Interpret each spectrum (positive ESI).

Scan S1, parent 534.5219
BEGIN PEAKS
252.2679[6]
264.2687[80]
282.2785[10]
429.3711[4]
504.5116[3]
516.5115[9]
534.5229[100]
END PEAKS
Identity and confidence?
Composition C35H68NO2+; not identified further. Likely class: Sphingolipids. Retention time: 7.2 min.

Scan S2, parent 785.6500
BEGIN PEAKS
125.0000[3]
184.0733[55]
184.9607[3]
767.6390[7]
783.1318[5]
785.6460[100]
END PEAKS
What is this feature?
Lipid: SM 40:2;O2 (C45H89N2O6P, [M+H]+). Retention time: 7.4 min.

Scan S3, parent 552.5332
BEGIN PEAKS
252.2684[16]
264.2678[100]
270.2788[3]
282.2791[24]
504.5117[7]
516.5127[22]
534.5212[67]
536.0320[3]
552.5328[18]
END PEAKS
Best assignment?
Assigned ions: 534.5212 C35H68NO2+, 516.5127 C35H66NO+, 282.2791 C18H36NO+, 264.2678 C18H34N+. Head-group and chain ions give ceramide: Cer 18:1;O2/17:0, C35H69NO3, [M+H]+. Retention time: 7.2 min.

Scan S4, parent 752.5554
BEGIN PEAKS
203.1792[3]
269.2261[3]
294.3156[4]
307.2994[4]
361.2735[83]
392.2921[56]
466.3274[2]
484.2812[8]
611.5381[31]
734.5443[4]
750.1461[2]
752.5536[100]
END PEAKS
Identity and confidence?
Fragments: 734.5443 C43H77NO6P+, 611.5381 C41H71O3+, 484.2812 C25H43NO6P+, 361.2735 C23H37O3+, 307.2994 C21H39O+, 294.3156 C20H40N+. [M+H]+ of PE O-38:5, C43H78NO7P. Retention time: 7.3 min.

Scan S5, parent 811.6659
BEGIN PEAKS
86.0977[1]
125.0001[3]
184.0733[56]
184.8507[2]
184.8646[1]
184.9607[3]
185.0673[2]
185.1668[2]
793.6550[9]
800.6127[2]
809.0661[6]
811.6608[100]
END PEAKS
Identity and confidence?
Main product ions: 793.6550 C47H90N2O5P+, 184.0733 C5H15NO4P+. sphingomyelin; SM 42:3;O2; C47H91N2O6P; [M+H]+. Retention time: 7.4 min.

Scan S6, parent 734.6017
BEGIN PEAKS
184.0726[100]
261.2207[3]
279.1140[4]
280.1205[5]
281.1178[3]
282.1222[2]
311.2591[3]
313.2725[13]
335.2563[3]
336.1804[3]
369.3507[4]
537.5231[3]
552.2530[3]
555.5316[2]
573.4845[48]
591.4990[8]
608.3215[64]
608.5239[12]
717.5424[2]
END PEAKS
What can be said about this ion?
Main product ions: 313.2725 C19H37O3+, 184.0726 C5H15NO4P+. Lipid: PC O-33:0 (C41H84NO7P, [M+H]+). Retention time: 7.4 min.

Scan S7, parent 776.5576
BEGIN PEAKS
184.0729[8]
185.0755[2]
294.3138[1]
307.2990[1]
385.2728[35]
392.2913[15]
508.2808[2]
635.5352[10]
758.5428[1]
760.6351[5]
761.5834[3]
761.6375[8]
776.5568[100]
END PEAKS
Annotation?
Peaks explained: 508.2808 C27H43NO6P+, 392.2913 C20H43NO4P+, 307.2990 C21H39O+, 184.0729 C5H15NO4P+. Composition C45H79NO7P+; not identified further. Likely class: Glycerophospholipids. Retention time: 7.3 min.

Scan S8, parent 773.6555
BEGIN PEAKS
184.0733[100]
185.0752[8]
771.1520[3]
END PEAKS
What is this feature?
[M+H]+ of SM 39:1;O2, C44H89N2O6P. Retention time: 7.4 min.

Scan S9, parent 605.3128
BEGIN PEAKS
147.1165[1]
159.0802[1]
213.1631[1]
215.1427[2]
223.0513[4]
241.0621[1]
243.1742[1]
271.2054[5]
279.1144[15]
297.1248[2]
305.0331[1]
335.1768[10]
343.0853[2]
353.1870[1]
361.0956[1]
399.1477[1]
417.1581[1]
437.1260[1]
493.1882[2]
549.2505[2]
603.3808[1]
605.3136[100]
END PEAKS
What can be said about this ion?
Main product ions: 335.1768 C19H28O3P+, 279.1144 C15H20O3P+, 271.2054 C19H27O+, 223.0513 C11H12O3P+. [M+H]+ of Bis (2,4-di-tert-butylphenyl) pentaerythritol diphosphite (C33H50O6P2); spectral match. CC(C)(C)c1ccc(OP2OCC3(CO2)COP(Oc2ccc(C(C)(C)C)cc2C(C)(C)C)OC3)c(C(C)(C)C)c1. Retention time: 7.5 min.

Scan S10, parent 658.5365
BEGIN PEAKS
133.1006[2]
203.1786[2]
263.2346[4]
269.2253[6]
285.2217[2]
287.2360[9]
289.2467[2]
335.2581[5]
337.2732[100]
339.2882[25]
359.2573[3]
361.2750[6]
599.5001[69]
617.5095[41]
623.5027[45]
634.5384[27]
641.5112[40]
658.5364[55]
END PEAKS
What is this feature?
Main product ions: 623.5027 C41H67O4+, 599.5001 C39H67O4+, 337.2732 C21H37O3+. Composition C41H72NO5+; not identified further. Likely class: Glycerolipids. Retention time: 7.3 min.

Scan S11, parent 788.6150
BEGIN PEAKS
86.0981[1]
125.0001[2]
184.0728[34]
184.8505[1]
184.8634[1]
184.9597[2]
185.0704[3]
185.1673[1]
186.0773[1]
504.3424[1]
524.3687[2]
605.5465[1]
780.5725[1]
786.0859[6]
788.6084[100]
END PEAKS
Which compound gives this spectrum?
Assigned ions: 524.3687 C26H55NO7P+, 184.0728 C5H15NO4P+, 125.0001 C2H6O4P+. PC 36:1, C44H86NO8P, [M+H]+; phosphatidylcholine by its class-specific fragments. Retention time: 7.4 min.

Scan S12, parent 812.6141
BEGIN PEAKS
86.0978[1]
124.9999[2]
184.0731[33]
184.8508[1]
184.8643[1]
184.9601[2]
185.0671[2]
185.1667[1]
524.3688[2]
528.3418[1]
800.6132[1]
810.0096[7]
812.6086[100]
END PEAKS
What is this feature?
phosphatidylcholine; PC 38:3; C46H86NO8P; [M+H]+. Retention time: 7.2 min.

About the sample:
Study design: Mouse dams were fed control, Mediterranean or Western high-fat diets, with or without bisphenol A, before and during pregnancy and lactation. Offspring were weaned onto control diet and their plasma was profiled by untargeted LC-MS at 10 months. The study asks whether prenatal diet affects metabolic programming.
Run type: pooled QC
Dataset: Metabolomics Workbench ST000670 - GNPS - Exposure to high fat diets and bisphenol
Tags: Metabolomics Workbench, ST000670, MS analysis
